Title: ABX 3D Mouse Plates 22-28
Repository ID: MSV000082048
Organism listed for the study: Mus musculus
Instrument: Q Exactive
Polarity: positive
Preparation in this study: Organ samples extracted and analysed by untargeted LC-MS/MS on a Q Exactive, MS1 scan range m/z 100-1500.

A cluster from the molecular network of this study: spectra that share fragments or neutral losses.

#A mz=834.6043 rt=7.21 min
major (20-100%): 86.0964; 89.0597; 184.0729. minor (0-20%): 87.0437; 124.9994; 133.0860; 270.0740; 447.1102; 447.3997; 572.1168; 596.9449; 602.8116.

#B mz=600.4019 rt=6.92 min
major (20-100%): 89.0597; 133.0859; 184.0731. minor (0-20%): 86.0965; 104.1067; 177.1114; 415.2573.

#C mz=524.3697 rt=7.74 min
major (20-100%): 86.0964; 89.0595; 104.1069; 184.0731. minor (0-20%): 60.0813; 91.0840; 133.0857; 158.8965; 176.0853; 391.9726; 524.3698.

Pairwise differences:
B to A: +234.2024, +C16H26O
C to B: +76.0322, +C6H4

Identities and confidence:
B: [M+H]+ of LPC 24:4, C32H58NO7P (rule-based lipid annotation). The chain is known only by its carbons and double bonds.
A: [M+H]+ of PC 40:6, C48H84NO8P (rule-based lipid annotation).
C: [M+H]+ of LPC 18:0, C26H54NO7P (rule-based lipid annotation).
